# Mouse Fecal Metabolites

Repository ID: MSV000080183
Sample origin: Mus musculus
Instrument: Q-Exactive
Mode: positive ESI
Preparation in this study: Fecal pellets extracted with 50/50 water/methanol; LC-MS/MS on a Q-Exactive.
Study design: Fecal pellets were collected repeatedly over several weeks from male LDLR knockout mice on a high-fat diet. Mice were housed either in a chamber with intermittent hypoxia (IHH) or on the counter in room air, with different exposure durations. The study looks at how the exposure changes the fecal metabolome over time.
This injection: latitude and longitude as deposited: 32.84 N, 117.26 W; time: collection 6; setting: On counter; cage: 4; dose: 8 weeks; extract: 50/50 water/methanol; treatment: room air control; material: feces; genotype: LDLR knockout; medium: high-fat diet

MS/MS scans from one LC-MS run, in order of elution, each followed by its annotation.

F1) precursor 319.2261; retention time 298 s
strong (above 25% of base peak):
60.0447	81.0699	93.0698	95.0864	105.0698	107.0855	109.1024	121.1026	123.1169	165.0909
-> The ion is C20H31O3+.
Possible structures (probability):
  0.10 C=C1CCC2C(C)(C(=O)O)CCCC2(C)C1CCC(=CCO)CO as [M+H-H2O]+
  0.09 CC1(C=O)CCCC2(C)C1CCC13CC(CCC12)C(C(=O)O)C3 as [M+H]+
  0.06 Steviol, C=C1CC23CCC4C(C)(C(=O)O)CCCC4(C)C2CCC1(O)C3 as [M+H]+
  0.03 3-Oxokauran-17-oic acid, CC1(C)C(=O)CCC2(C)C3CCC4CC3(CCC12)CC4C(=O)O as [M+H]+
  0.72 other
Fragment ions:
  m/z 81.0699 C6H9+
  m/z 93.0698 C7H9+
  m/z 95.0864 C7H11+
  m/z 105.0698 C8H9+
  m/z 107.0855 C8H11+
  m/z 109.1024 C8H13+
  m/z 123.1169 C9H15+
  m/z 165.0909 C10H13O2+

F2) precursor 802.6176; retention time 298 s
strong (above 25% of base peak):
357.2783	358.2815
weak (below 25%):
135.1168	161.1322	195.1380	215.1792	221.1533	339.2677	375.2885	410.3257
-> The ion is C48H84NO8+. Another ion of the same compound would help confirm this.
Fragment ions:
  m/z 135.1168 C10H15+
  m/z 161.1322 C12H17+
  m/z 195.1380 C12H19O2+
  m/z 215.1792 C16H23+
  m/z 221.1533 C14H21O2+
  m/z 339.2677 C24H35O+
  m/z 357.2783 C24H37O2+
  m/z 375.2885 C24H39O3+
  m/z 410.3257 C24H44NO4+

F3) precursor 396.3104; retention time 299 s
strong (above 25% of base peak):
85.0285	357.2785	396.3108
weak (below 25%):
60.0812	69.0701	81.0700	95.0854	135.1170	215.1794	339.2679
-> The ion is C23H42NO4+.
Fragment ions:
  m/z 60.0812 C3H10N+
  m/z 69.0701 C5H9+
  m/z 81.0700 C6H9+
  m/z 85.0285 C4H5O2+
  m/z 95.0854 C7H11+
  m/z 135.1170 C10H15+
  m/z 215.1794 C16H23+
  m/z 396.3108 C23H42NO4+ (precursor)

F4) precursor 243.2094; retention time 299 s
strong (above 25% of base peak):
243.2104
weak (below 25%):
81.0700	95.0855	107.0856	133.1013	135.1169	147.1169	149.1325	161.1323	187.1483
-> The ion is C18H27+.
Fragment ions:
  m/z 81.0700 C6H9+
  m/z 95.0855 C7H11+
  m/z 107.0856 C8H11+
  m/z 133.1013 C10H13+
  m/z 135.1169 C10H15+
  m/z 147.1169 C11H15+ (loss of C7H12)
  m/z 149.1325 C11H17+ (loss of C7H10)
  m/z 161.1323 C12H17+ (loss of C6H10)
  m/z 187.1483 C14H19+ (loss of C4H8)
  m/z 243.2104 C18H27+ (precursor)

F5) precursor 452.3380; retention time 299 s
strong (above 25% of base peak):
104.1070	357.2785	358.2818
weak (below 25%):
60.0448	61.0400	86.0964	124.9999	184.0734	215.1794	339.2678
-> The ion is C26H46NO5+. Class: Steroids and steroid derivatives.
Fragment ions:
  m/z 215.1794 C16H23+
  m/z 339.2678 C24H35O+
  m/z 357.2785 C24H37O2+ (loss of C2H9NO3)

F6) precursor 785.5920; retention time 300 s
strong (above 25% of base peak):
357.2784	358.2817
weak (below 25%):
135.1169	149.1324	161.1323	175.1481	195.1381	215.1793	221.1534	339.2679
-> The ion is C48H81O8+.
Possible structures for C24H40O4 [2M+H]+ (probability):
  0.07 ChenoDeoxyCholic acid, CC(CCC(=O)O)C1CCC2C3C(O)CC4CC(O)CCC4(C)C3CCC12C
  0.06 Deoxycholic acid, CC(CCC(=O)O)C1CCC2C3CCC4CC(O)CCC4(C)C3CC(O)C12C
  0.06 Hyodeoxycholic acid, CC(CCC(=O)O)C1CCC2C3CC(O)C4CC(O)CCC4(C)C3CCC12C
  0.03 CC(CCC(=O)O)C1CCC2C3CCC4CC(O)CCC4(C)C3C(O)CC12C
  0.03 1beta,3alpha-Dihydroxy-5beta-cholan-24-oic Acid, CC(CCC(=O)O)C1CCC2C3CCC4CC(O)CC(O)C4(C)C3CCC12C
  0.75 other
Fragment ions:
  m/z 135.1169 C10H15+
  m/z 149.1324 C11H17+
  m/z 161.1323 C12H17+
  m/z 175.1481 C13H19+
  m/z 195.1381 C12H19O2+
  m/z 215.1793 C16H23+
  m/z 221.1534 C14H21O2+
  m/z 339.2679 C24H35O+
  m/z 357.2784 C24H37O2+

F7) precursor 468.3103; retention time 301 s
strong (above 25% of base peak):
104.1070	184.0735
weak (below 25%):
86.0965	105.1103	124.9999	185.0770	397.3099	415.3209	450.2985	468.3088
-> lysophosphatidylcholine; LPC 14:0; C22H46NO7P; [M+H]+.
Fragment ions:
  m/z 86.0965 C5H12N+
  m/z 104.1070 C5H14NO+
  m/z 124.9999 C2H6O4P+
  m/z 184.0735 C5H15NO4P+
  m/z 397.3099 C20H46O5P+ (loss of C2HNO2)
  m/z 450.2985 C22H45NO6P+ (loss of H2O)
  m/z 468.3088 C22H47NO7P+ (precursor)

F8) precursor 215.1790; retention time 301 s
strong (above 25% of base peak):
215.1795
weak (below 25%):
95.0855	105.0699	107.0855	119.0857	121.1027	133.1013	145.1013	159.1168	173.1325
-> The ion is C16H23+. Possibly formed in the source.
Fragment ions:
  m/z 95.0855 C7H11+
  m/z 105.0699 C8H9+
  m/z 107.0855 C8H11+
  m/z 119.0857 C9H11+ (loss of C7H12)
  m/z 133.1013 C10H13+ (loss of C6H10)
  m/z 145.1013 C11H13+ (loss of C5H10)
  m/z 159.1168 C12H15+ (loss of C4H8)
  m/z 173.1325 C13H17+ (loss of C3H6)
  m/z 215.1795 C16H23+ (precursor)

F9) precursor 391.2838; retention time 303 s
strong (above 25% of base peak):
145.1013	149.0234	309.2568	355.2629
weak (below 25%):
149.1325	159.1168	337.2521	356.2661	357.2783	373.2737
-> The ion is C24H39O4+.
Fragment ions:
  m/z 145.1013 C11H13+
  m/z 149.0234 C8H5O3+
  m/z 149.1325 C11H17+
  m/z 159.1168 C12H15+
  m/z 309.2568 C23H33+ (loss of CH6O4)
  m/z 337.2521 C24H33O+ (loss of 3 H2O)
  m/z 355.2629 C24H35O2+ (loss of 2 H2O)
  m/z 373.2737 C24H37O3+ (loss of H2O)

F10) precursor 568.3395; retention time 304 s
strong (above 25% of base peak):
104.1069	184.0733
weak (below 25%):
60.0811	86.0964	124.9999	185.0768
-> LPC 22:6, C30H50NO7P, [M+H]+; lysophosphatidylcholine by its class-specific fragments.
Fragment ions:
  m/z 60.0811 C3H10N+
  m/z 86.0964 C5H12N+
  m/z 104.1069 C5H14NO+
  m/z 124.9999 C2H6O4P+
  m/z 184.0733 C5H15NO4P+

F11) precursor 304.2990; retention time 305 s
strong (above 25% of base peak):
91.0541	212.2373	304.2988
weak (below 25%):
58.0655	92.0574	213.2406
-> [M]+ of C21H38N: Benzododecinium, CCCCCCCCCCCC[N+](C)(C)Cc1ccccc1, or an isomer much like it.
Possible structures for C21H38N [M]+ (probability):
  0.97 Benzododecinium, CCCCCCCCCCCC[N+](C)(C)Cc1ccccc1
  0.03 other
Fragment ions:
  m/z 58.0655 C3H8N+
  m/z 91.0541 C7H7+
  m/z 212.2373 C14H30N+ (loss of C7H8)
  m/z 304.2988 C21H38N+ (precursor)

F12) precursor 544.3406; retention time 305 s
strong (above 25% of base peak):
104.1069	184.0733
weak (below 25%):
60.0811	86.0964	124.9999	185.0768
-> Level 3: LPC 20:4 | C28H50NO7P | [M+H]+.
Fragment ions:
  m/z 60.0811 C3H10N+
  m/z 86.0964 C5H12N+
  m/z 104.1069 C5H14NO+
  m/z 124.9999 C2H6O4P+
  m/z 184.0733 C5H15NO4P+

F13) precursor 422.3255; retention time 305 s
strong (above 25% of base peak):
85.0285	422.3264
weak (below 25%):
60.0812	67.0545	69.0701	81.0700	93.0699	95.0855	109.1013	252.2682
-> The ion is C25H44NO4+.
Fragment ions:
  m/z 60.0812 C3H10N+
  m/z 67.0545 C5H7+
  m/z 69.0701 C5H9+
  m/z 81.0700 C6H9+
  m/z 85.0285 C4H5O2+
  m/z 93.0699 C7H9+
  m/z 95.0855 C7H11+
  m/z 109.1013 C8H13+
  m/z 252.2682 C17H34N+
  m/z 422.3264 C25H44NO4+ (precursor)

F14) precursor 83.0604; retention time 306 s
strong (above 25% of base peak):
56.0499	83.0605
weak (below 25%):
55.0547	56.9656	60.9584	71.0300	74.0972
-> Ion C4H7N2+, likely [M+H]+ of C4H6N2; structure open.
Possible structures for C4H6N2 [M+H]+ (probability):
  0.48 Fomepizole, Cc1cn[nH]c1
  0.06 4-methylimidazole, Cc1cnc[nH]1
  0.46 other
Fragment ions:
  m/z 56.0499 C3H6N+ (loss of HCN)
  m/z 83.0605 C4H7N2+ (precursor)

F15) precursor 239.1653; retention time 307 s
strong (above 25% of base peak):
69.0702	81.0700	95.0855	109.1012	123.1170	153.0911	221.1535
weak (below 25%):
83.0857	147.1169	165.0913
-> The ion is C14H23O3+.
Fragment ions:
  m/z 69.0702 C5H9+
  m/z 81.0700 C6H9+
  m/z 83.0857 C6H11+
  m/z 95.0855 C7H11+
  m/z 109.1012 C8H13+
  m/z 123.1170 C9H15+
  m/z 147.1169 C11H15+ (loss of C3H8O3)
  m/z 153.0911 C9H13O2+ (loss of C5H10O)
  m/z 165.0913 C10H13O2+ (loss of C4H10O)
  m/z 221.1535 C14H21O2+ (loss of H2O)

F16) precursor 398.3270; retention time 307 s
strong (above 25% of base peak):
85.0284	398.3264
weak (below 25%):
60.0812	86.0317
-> [M+H]+ of CAR 16:1, C23H43NO4 (rule-based lipid annotation). Double-bond position and branching are not determined.
Fragment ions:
  m/z 60.0812 C3H10N+
  m/z 85.0284 C4H5O2+
  m/z 398.3264 C23H44NO4+ (precursor)

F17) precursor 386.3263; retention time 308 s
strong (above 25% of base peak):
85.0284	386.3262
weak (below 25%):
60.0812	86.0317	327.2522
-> Level 3: CAR 15:0 | C22H43NO4 | [M+H]+.
Fragment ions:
  m/z 60.0812 C3H10N+
  m/z 85.0284 C4H5O2+
  m/z 327.2522 C19H35O4+ (loss of C3H9N)
  m/z 386.3262 C22H44NO4+ (precursor)

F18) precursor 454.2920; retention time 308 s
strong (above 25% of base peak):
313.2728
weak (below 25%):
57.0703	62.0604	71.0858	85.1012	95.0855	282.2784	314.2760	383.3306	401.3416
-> lysophosphatidylethanolamine; LPE 16:0; C21H44NO7P; [M+H]+.
Fragment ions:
  m/z 57.0703 C4H9+
  m/z 62.0604 C2H8NO+
  m/z 71.0858 C5H11+
  m/z 85.1012 C6H13+
  m/z 95.0855 C7H11+
  m/z 282.2784 C18H36NO+
  m/z 313.2728 C19H37O3+

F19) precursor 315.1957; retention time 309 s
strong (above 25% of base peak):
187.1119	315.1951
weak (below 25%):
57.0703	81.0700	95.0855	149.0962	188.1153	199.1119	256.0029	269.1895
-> Formula C20H26O3, ion [M+H]+. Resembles 1,4a-dimethyl-9-oxo-7-propan-2-yl-3,4,10,10a-tetrahydro-2H-phenanthrene-1-carboxylic acid (CC(C)c1ccc2c(c1)C(=O)CC1C(C)(C(=O)O)CCCC21C) but not peak for peak; possibly an isomer.
Fragment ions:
  m/z 187.1119 C13H15O+
  m/z 199.1119 C14H15O+
  m/z 269.1895 C19H25O+ (loss of CH2O2)
  m/z 315.1951 C20H27O3+ (precursor)

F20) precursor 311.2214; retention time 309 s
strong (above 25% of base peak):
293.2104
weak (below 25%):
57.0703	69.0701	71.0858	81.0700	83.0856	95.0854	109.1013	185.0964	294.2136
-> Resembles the [M+H-H2O]+ spectrum of FA 18:1;O2 (m/z 297.2424); the precursor differs by +O -H2. Ion formula C18H31O4+. The scaffold is a hypothesis.
Fragment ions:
  m/z 57.0703 C4H9+
  m/z 69.0701 C5H9+
  m/z 71.0858 C5H11+
  m/z 81.0700 C6H9+
  m/z 83.0856 C6H11+
  m/z 95.0854 C7H11+
  m/z 109.1013 C8H13+
  m/z 293.2104 C18H29O3+ (loss of H2O)
